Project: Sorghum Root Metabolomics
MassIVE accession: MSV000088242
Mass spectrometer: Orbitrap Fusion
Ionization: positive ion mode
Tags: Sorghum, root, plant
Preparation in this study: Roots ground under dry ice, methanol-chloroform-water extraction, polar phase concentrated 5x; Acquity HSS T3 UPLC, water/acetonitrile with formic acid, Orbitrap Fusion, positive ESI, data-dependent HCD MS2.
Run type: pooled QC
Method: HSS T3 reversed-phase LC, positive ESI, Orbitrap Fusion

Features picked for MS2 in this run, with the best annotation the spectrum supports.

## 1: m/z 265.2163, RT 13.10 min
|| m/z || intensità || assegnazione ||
|| 81.069 || 999 || C6H9+ ||
|| 95.085 || 805 || C7H11+ ||
|| 109.101 || 360 || C8H13+ ||
|| 93.069 || 157 || C7H9+ ||
|| 107.085 || 132 || C8H11+ ||
|| 123.116 || 121 || C9H15+ ||
|| 121.100 || 102 || C9H13+ ||
|| 131.085 || 90 || C10H11+ ||
|| 135.116 || 88 || C10H15+ ||
|| 145.101 || 67 || C11H13+ ||
|| 91.054 || 54 || C7H7+ ||
|| 147.116 || 47 || C11H15+ ||
|| 119.086 || 46 || C9H11+ ||
|| 105.069 || 39 ||  ||
|| 149.132 || 35 ||  ||
|| 133.100 || 34 ||  ||
|| 117.069 || 34 ||  ||
|| 191.108 || 27 ||  ||
Interpretation: The ion is C17H29O2+. Confidence 1.00.

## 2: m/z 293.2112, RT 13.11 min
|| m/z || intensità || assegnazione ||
|| 81.069 || 999 || C6H9+ ||
|| 95.085 || 853 || C7H11+ ||
|| 105.069 || 599 || C8H9+ ||
|| 93.069 || 456 || C7H9+ ||
|| 163.111 || 435 || C11H15O+ ||
|| 109.101 || 397 || C8H13+ ||
|| 107.085 || 395 || C8H11+ ||
|| 133.101 || 369 || C10H13+ ||
|| 119.085 || 349 || C9H11+ ||
|| 131.085 || 319 || C10H11+ ||
|| 145.101 || 309 || C11H13+ ||
|| 121.064 || 285 || C8H9O+ ||
|| 147.117 || 268 || C11H15+ ||
|| 91.054 || 250 || C7H7+ ||
|| 135.116 || 239 || C10H15+ ||
|| 121.101 || 230 || C9H13+ ||
|| 247.205 || 208 || C17H27O+ ||
|| 109.064 || 189 || C7H9O+ ||
Interpretation: The ion is C18H29O3+. Confidence 1.00.

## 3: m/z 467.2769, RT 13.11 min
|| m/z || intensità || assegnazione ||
|| 313.273 || 999 || C19H37O3+ ||
|| 155.010 || 759 || C3H8O5P+ ||
|| 98.984 || 155 || H4O4P+ ||
|| 137.000 || 155 || C3H6O4P+ ||
|| 85.101 || 100 || C6H13+ ||
|| 95.085 || 92 || C7H11+ ||
|| 109.100 || 82 || C8H13+ ||
|| 257.246 || 75 || C16H33O2+ ||
|| 83.085 || 66 || C6H11+ ||
|| 123.117 || 51 || C9H15+ ||
Interpretation: The ion is C22H44O8P+. Class: Glycerophospholipids. Confidence 0.95.

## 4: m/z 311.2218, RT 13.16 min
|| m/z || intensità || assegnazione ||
|| 81.069 || 999 || C6H9+ ||
|| 95.085 || 775 || C7H11+ ||
|| 109.101 || 547 || C8H13+ ||
|| 123.116 || 380 || C9H15+ ||
|| 147.116 || 227 || C11H15+ ||
|| 93.069 || 225 || C7H9+ ||
|| 131.085 || 221 || C10H11+ ||
|| 119.085 || 208 || C9H11+ ||
|| 121.101 || 208 || C9H13+ ||
|| 145.101 || 192 || C11H13+ ||
|| 173.132 || 192 ||  ||
|| 135.116 || 184 || C10H15+ ||
|| 105.069 || 181 || C8H9+ ||
|| 163.111 || 172 || C11H15O+ ||
|| 149.132 || 160 || C11H17+ ||
|| 133.101 || 155 || C10H13+ ||
|| 247.206 || 149 || C17H27O+ ||
|| 159.116 || 145 || C12H15+ ||
Interpretation: The ion is C18H31O4+. Confidence 1.00.

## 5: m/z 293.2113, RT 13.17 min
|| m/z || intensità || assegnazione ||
|| 81.069 || 999 || C6H9+ ||
|| 95.085 || 910 || C7H11+ ||
|| 105.069 || 680 || C8H9+ ||
|| 109.101 || 494 || C8H13+ ||
|| 91.054 || 480 || C7H7+ ||
|| 93.069 || 442 || C7H9+ ||
|| 163.111 || 432 || C11H15O+ ||
|| 107.085 || 420 || C8H11+ ||
|| 133.101 || 416 || C10H13+ ||
|| 131.085 || 415 || C10H11+ ||
|| 145.101 || 388 || C11H13+ ||
|| 119.085 || 376 || C9H11+ ||
|| 109.064 || 294 || C7H9O+ ||
|| 121.101 || 293 || C9H13+ ||
|| 121.064 || 280 || C8H9O+ ||
|| 159.116 || 247 || C12H15+ ||
|| 147.116 || 243 || C11H15+ ||
|| 135.116 || 211 || C10H15+ ||
Interpretation: The ion is C18H29O3+. Class: Fatty Acyls. Confidence 1.00.

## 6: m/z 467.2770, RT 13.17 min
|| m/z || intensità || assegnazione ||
|| 313.273 || 999 || C19H37O3+ ||
|| 155.010 || 814 || C3H8O5P+ ||
|| 95.085 || 134 || C7H11+ ||
|| 98.984 || 114 || H4O4P+ ||
|| 137.000 || 98 || C3H6O4P+ ||
|| 109.101 || 86 || C8H13+ ||
|| 81.069 || 84 || C6H9+ ||
|| 85.101 || 68 || C6H13+ ||
|| 83.085 || 58 || C6H11+ ||
|| 239.237 || 49 || C16H31O+ ||
|| 123.117 || 41 || C9H15+ ||
|| 257.248 || 35 ||  ||
|| 193.026 || 26 ||  ||
Interpretation: The ion is C22H44O8P+. Class: Glycerophospholipids. Confidence 0.95.

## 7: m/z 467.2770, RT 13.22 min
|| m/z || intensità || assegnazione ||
|| 313.274 || 999 || C19H37O3+ ||
|| 155.010 || 743 || C3H8O5P+ ||
|| 98.984 || 154 || H4O4P+ ||
|| 95.085 || 139 || C7H11+ ||
|| 137.000 || 125 || C3H6O4P+ ||
|| 85.101 || 81 || C6H13+ ||
|| 109.101 || 69 || C8H13+ ||
|| 81.069 || 57 || C6H9+ ||
|| 257.247 || 53 || C16H33O2+ ||
|| 97.101 || 51 || C7H13+ ||
|| 123.117 || 49 || C9H15+ ||
|| 83.085 || 31 ||  ||
|| 239.237 || 29 ||  ||
|| 211.036 || 24 ||  ||
|| 260.997 || 22 ||  ||
Interpretation: The ion is C22H44O8P+. Class: Glycerophospholipids. Confidence 0.95.

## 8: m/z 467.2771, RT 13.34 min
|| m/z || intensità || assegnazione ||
|| 313.274 || 999 || C19H37O3+ ||
|| 155.010 || 747 || C3H8O5P+ ||
|| 95.085 || 154 || C7H11+ ||
|| 98.984 || 139 || H4O4P+ ||
|| 136.999 || 128 || C3H6O4P+ ||
|| 85.101 || 95 || C6H13+ ||
|| 109.100 || 85 || C8H13+ ||
|| 257.246 || 78 || C16H33O2+ ||
|| 239.237 || 55 || C16H31O+ ||
|| 81.069 || 53 || C6H9+ ||
|| 211.036 || 48 || C6H12O6P+ ||
|| 95.035 || 30 ||  ||
|| 281.048 || 29 ||  ||
|| 108.925 || 28 ||  ||
|| 123.117 || 25 ||  ||
Interpretation: The ion is C22H44O8P+. Class: Glycerophospholipids. Confidence 0.95.

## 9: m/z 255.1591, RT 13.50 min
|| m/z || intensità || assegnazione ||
|| 109.101 || 999 || C8H13+ ||
|| 149.132 || 766 || C11H17+ ||
|| 195.138 || 729 || C12H19O2+ ||
|| 167.143 || 641 || C11H19O+ ||
|| 151.148 || 626 || C11H19+ ||
|| 139.075 || 566 || C8H11O2+ ||
|| 137.096 || 361 || C9H13O+ ||
|| 95.085 || 327 || C7H11+ ||
|| 111.080 || 306 || C7H11O+ ||
|| 125.096 || 299 || C8H13O+ ||
|| 135.080 || 289 || C9H11O+ ||
|| 107.085 || 226 || C8H11+ ||
|| 123.116 || 152 || C9H15+ ||
|| 121.101 || 143 || C9H13+ ||
|| 153.090 || 128 || C9H13O2+ ||
|| 191.143 || 120 || C13H19O+ ||
|| 135.116 || 110 || C10H15+ ||
|| 177.127 || 107 || C12H17O+ ||
Interpretation: The ion is C14H23O4+. Confidence 1.00.

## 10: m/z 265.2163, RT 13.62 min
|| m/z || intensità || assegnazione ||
|| 81.069 || 999 || C6H9+ ||
|| 95.085 || 723 || C7H11+ ||
|| 109.101 || 308 || C8H13+ ||
|| 93.070 || 165 || C7H9+ ||
|| 131.085 || 113 || C10H11+ ||
|| 121.101 || 110 || C9H13+ ||
|| 107.085 || 103 || C8H11+ ||
|| 123.116 || 102 || C9H15+ ||
|| 145.101 || 88 || C11H13+ ||
|| 159.118 || 67 ||  ||
|| 91.054 || 66 || C7H7+ ||
|| 133.100 || 66 || C10H13+ ||
|| 149.132 || 66 || C11H17+ ||
|| 116.851 || 53 ||  ||
Interpretation: The ion is C17H29O2+. Confidence 1.00.

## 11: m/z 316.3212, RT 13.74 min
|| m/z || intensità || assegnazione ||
|| 316.321 || 999 || precursor ||
|| 106.086 || 557 ||  ||
|| 88.075 || 336 ||  ||
|| 85.101 || 46 || C6H13+ ||
|| 195.237 || 36 ||  ||
|| 205.887 || 35 ||  ||
Interpretation: The ion is C19H42NO2+. Confidence 1.00.

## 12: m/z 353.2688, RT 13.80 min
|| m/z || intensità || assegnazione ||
|| 95.085 || 999 || C7H11+ ||
|| 81.069 || 939 || C6H9+ ||
|| 135.116 || 624 || C10H15+ ||
|| 107.085 || 616 || C8H11+ ||
|| 121.101 || 613 || C9H13+ ||
|| 109.101 || 603 || C8H13+ ||
|| 93.069 || 563 || C7H9+ ||
|| 261.221 || 505 || C18H29O+ ||
|| 149.132 || 493 || C11H17+ ||
|| 173.132 || 349 || C13H17+ ||
|| 131.085 || 346 || C10H11+ ||
|| 123.116 || 336 || C9H15+ ||
|| 145.101 || 321 || C11H13+ ||
|| 133.101 || 318 || C10H13+ ||
|| 159.117 || 272 || C12H15+ ||
|| 147.116 || 255 || C11H15+ ||
|| 161.132 || 255 || C12H17+ ||
|| 119.085 || 251 || C9H11+ ||
Interpretation: [M+H]+ of MG 18:3, C21H36O4. Confidence 0.92.

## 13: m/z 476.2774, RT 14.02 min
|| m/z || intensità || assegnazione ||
|| 335.258 || 999 ||  ||
|| 95.085 || 165 || C7H11+ ||
|| 109.101 || 146 || C8H13+ ||
|| 81.070 || 146 || C6H9+ ||
|| 107.085 || 124 || C8H11+ ||
|| 304.264 || 96 ||  ||
|| 93.069 || 94 || C7H9+ ||
|| 135.117 || 91 || C10H15+ ||
|| 121.101 || 91 || C9H13+ ||
|| 259.129 || 55 || C9H24O6P+ ||
Interpretation: lysophosphatidylethanolamine; LPE 18:3; C23H42NO7P; [M+H]+. Double-bond position and branching are not determined.

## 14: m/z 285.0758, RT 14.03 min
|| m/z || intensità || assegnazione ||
|| 285.075 || 999 || precursor ||
|| 270.052 || 225 || C15H10O5+• ||
|| 242.057 || 144 || C14H10O4+• ||
|| 267.065 || 39 ||  ||
|| 252.218 || 22 ||  ||
|| 171.977 || 21 ||  ||
Interpretation: C16H13O5+; most likely C16H12O5 as [M+H]+. No structure assigned. Confidence 0.88.
Candidates for C16H12O5 [M+H]+, with the chance of each: 0.11 Acacetin, COc1ccc(-c2cc(=O)c3c(O)cc(O)cc3o2)cc1; 0.89 other

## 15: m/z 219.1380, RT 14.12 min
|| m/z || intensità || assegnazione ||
|| 163.075 || 999 || C10H11O2+ ||
|| 219.138 || 447 || precursor ||
|| 107.085 || 150 || C8H11+ ||
|| 158.109 || 147 || C12H14+• ||
|| 135.080 || 134 || C9H11O+ ||
|| 173.132 || 130 || C13H17+ ||
|| 81.070 || 127 || C6H9+ ||
|| 109.064 || 123 || C7H9O+ ||
|| 131.085 || 102 || C10H11+ ||
|| 95.049 || 100 || C6H7O+ ||
|| 119.086 || 95 || C9H11+ ||
|| 121.100 || 94 || C9H13+ ||
|| 145.101 || 93 || C11H13+ ||
|| 121.064 || 89 || C8H9O+ ||
|| 133.101 || 82 || C10H13+ ||
|| 177.127 || 80 || C12H17O+ ||
|| 143.086 || 78 || C11H11+ ||
|| 151.908 || 63 ||  ||
Interpretation: The ion is C14H19O2+. Confidence 1.00.

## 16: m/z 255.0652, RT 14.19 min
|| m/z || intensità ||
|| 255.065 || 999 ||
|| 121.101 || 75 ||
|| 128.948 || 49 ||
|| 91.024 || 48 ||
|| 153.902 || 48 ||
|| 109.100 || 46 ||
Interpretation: Unknown.

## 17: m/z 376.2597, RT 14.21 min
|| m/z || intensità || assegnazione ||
|| 376.259 || 999 || precursor ||
|| 302.186 || 516 ||  ||
|| 293.186 || 242 || C16H25N2O3+ ||
|| 292.202 || 230 || C16H26N3O2+ ||
|| 209.128 || 151 || C11H17N2O2+ ||
|| 275.175 || 85 || C16H23N2O2+ ||
|| 358.249 || 40 ||  ||
|| 218.128 || 39 || C12H16N3O+ ||
|| 219.112 || 25 || C12H15N2O2+ ||
|| 210.113 || 24 || C11H16NO3+ ||
|| 274.194 || 12 ||  ||
|| 292.164 || 11 ||  ||
Interpretation: The ion is C21H34N3O3+. Confidence 0.93.

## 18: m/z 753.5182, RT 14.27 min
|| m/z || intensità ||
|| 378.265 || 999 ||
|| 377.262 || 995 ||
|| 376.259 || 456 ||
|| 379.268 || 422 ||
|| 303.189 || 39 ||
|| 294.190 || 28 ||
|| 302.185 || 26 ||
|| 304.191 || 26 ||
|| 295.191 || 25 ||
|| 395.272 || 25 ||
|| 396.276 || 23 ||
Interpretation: Unknown.

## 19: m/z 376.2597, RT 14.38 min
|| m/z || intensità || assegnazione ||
|| 376.259 || 999 || precursor ||
|| 302.186 || 465 || C17H24N3O2+ ||
|| 293.185 || 270 || C16H25N2O3+ ||
|| 292.202 || 213 || C16H26N3O2+ ||
|| 209.128 || 159 || C11H17N2O2+ ||
|| 275.175 || 77 || C16H23N2O2+ ||
|| 358.248 || 44 || C21H32N3O2+ ||
|| 218.128 || 38 || C12H16N3O+ ||
|| 210.112 || 26 || C11H16NO3+ ||
|| 219.113 || 26 || C12H15N2O2+ ||
|| 208.143 || 12 ||  ||
|| 274.192 || 12 ||  ||
|| 293.148 || 10 ||  ||
Interpretation: The ion is C21H34N3O3+. Confidence 0.93.

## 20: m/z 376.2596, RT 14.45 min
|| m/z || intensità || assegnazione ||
|| 376.259 || 999 || precursor ||
|| 302.186 || 426 ||  ||
|| 293.186 || 255 || C16H25N2O3+ ||
|| 292.202 || 214 ||  ||
|| 209.129 || 145 || C11H17N2O2+ ||
|| 275.175 || 70 || C16H23N2O2+ ||
|| 358.250 || 49 ||  ||
|| 218.129 || 28 || C12H16N3O+ ||
|| 219.112 || 14 ||  ||
|| 274.190 || 11 ||  ||
|| 208.144 || 10 ||  ||
|| 297.798 || 9 ||  ||
|| 221.200 || 9 ||  ||
|| 85.031 || 9 ||  ||
Interpretation: The ion is C21H34N3O3+. Confidence 0.93.

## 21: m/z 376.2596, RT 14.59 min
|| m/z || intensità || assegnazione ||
|| 376.259 || 999 || precursor ||
|| 302.186 || 479 || C17H24N3O2+ ||
|| 293.186 || 224 || C16H25N2O3+ ||
|| 292.202 || 223 || C16H26N3O2+ ||
|| 209.128 || 154 || C11H17N2O2+ ||
|| 275.175 || 85 || C16H23N2O2+ ||
|| 218.129 || 45 || C12H16N3O+ ||
|| 358.249 || 42 ||  ||
|| 292.168 || 38 ||  ||
|| 103.964 || 21 ||  ||
|| 229.736 || 21 ||  ||
Interpretation: The ion is C21H34N3O3+. Confidence 0.93.

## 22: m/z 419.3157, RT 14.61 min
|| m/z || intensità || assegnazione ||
|| 149.023 || 999 || C8H5O3+ ||
|| 155.010 || 186 ||  ||
|| 85.101 || 152 || C6H13+ ||
|| 98.984 || 48 ||  ||
|| 97.101 || 28 ||  ||
|| 86.015 || 26 ||  ||
|| 121.101 || 24 ||  ||
|| 109.101 || 21 ||  ||
|| 95.085 || 21 ||  ||
Interpretation: The ion is C26H43O4+. Class: Benzene and substituted derivatives. Confidence 0.96.
Candidates for C26H42O4 [M+H]+, with the chance of each: 0.05 Octyl decyl phthalate, CCCCCCCCCCOC(=O)c1ccccc1C(=O)OCCCCCCCC; 0.04 Diisononyl phthalate, CC(C)CCCCCCOC(=O)c1ccccc1C(=O)OCCCCCCC(C)C; 0.03 Dinonyl phthalate, CCCCCCCCCOC(=O)c1ccccc1C(=O)OCCCCCCCCC; 0.88 other

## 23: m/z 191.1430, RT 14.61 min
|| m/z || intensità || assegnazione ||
|| 107.049 || 999 || C7H7O+ ||
|| 121.064 || 524 || C8H9O+ ||
|| 135.080 || 127 || C9H11O+ ||
|| 149.096 || 78 || C10H13O+ ||
|| 93.069 || 55 || C7H9+ ||
|| 95.049 || 29 ||  ||
|| 103.054 || 28 ||  ||
|| 91.054 || 26 ||  ||
Interpretation: The ion is C13H19O+. Confidence 1.00.

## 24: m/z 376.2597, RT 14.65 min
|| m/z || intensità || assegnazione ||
|| 376.259 || 999 || precursor ||
|| 302.186 || 446 || C17H24N3O2+ ||
|| 292.201 || 215 || C16H26N3O2+ ||
|| 293.185 || 196 || C16H25N2O3+ ||
|| 209.127 || 134 || C11H17N2O2+ ||
|| 275.175 || 106 || C16H23N2O2+ ||
|| 358.247 || 41 || C21H32N3O2+ ||
|| 218.129 || 30 ||  ||
|| 278.990 || 25 ||  ||
|| 353.755 || 21 ||  ||
Interpretation: The ion is C21H34N3O3+. Confidence 0.93.

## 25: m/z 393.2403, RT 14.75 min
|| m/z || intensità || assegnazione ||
|| 155.010 || 999 || C5H8KO3+ ||
|| 376.259 || 784 ||  ||
|| 98.984 || 354 || C2H4KO2+ ||
|| 85.101 || 148 || C6H13+ ||
|| 81.070 || 136 || C6H9+ ||
|| 95.085 || 130 || C7H11+ ||
|| 109.101 || 112 || C8H13+ ||
|| 336.411 || 61 ||  ||
|| 97.101 || 56 || C7H13+ ||
|| 92.084 || 55 ||  ||
Interpretation: The ion is C21H38KO4+. This ion alone may not settle the call. Confidence 0.92.

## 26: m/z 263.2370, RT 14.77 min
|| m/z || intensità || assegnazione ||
|| 95.085 || 999 || C7H11+ ||
|| 81.069 || 827 || C6H9+ ||
|| 109.101 || 559 || C8H13+ ||
|| 93.069 || 276 || C7H9+ ||
|| 133.101 || 263 || C10H13+ ||
|| 107.085 || 239 || C8H11+ ||
|| 119.085 || 205 || C9H11+ ||
|| 121.101 || 192 || C9H13+ ||
|| 91.054 || 189 || C7H7+ ||
|| 105.069 || 164 || C8H9+ ||
|| 147.116 || 162 || C11H15+ ||
|| 161.132 || 162 || C12H17+ ||
|| 83.085 || 150 || C6H11+ ||
|| 123.116 || 134 || C9H15+ ||
|| 135.116 || 116 || C10H15+ ||
|| 175.148 || 100 || C13H19+ ||
|| 97.064 || 97 || C6H9O+ ||
|| 163.148 || 87 || C12H19+ ||
Interpretation: The ion is C18H31O+. Class: Fatty Acyls. Confidence 1.00.

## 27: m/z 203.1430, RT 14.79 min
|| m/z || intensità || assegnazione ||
|| 107.049 || 999 || C7H7O+ ||
|| 135.080 || 390 || C9H11O+ ||
|| 81.069 || 227 || C6H9+ ||
|| 133.064 || 168 || C9H9O+ ||
|| 105.069 || 55 || C8H9+ ||
|| 121.065 || 55 || C8H9O+ ||
|| 133.100 || 34 ||  ||
|| 95.085 || 29 ||  ||
|| 161.096 || 25 ||  ||
|| 203.141 || 23 || precursor ||
Interpretation: The ion is C14H19O+. Possibly formed in the source. Confidence 1.00.

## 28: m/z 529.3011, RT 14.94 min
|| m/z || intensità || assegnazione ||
|| 261.221 || 999 || C18H29O+ ||
|| 243.210 || 207 || C18H27+ ||
|| 173.132 || 146 || C13H17+ ||
|| 95.085 || 145 || C7H11+ ||
|| 109.101 || 138 || C8H13+ ||
|| 149.132 || 137 || C11H17+ ||
|| 121.101 || 127 || C9H13+ ||
|| 135.116 || 123 || C10H15+ ||
|| 81.070 || 117 || C6H9+ ||
|| 335.257 || 112 || C21H35O3+ ||
|| 187.147 || 108 || C14H19+ ||
|| 159.117 || 106 || C12H15+ ||
|| 123.116 || 104 || C9H15+ ||
|| 161.132 || 93 || C12H17+ ||
|| 163.148 || 89 || C12H19+ ||
|| 131.085 || 87 || C10H11+ ||
|| 147.117 || 74 || C11H15+ ||
|| 145.101 || 73 || C11H13+ ||
Interpretation: C27H45O10+; most likely C27H44O10 as [M+H]+. No structure assigned. Class: Fatty Acyls. Confidence 0.90.

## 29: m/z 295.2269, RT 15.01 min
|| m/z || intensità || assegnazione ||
|| 95.085 || 999 || C7H11+ ||
|| 81.069 || 683 || C6H9+ ||
|| 123.080 || 634 || C8H11O+ ||
|| 93.069 || 587 || C7H9+ ||
|| 109.101 || 585 || C8H13+ ||
|| 137.096 || 566 || C9H13O+ ||
|| 107.085 || 446 || C8H11+ ||
|| 151.111 || 396 || C10H15O+ ||
|| 119.085 || 386 || C9H11+ ||
|| 97.101 || 299 || C7H13+ ||
|| 91.054 || 253 || C7H7+ ||
|| 135.116 || 249 || C10H15+ ||
|| 95.049 || 241 || C6H7O+ ||
|| 133.101 || 238 || C10H13+ ||
|| 121.101 || 236 || C9H13+ ||
|| 105.069 || 231 || C8H9+ ||
|| 277.216 || 209 || C18H29O2+ ||
|| 97.064 || 188 || C6H9O+ ||
Interpretation: The ion is C18H31O3+. Possibly formed in the source. Confidence 1.00.
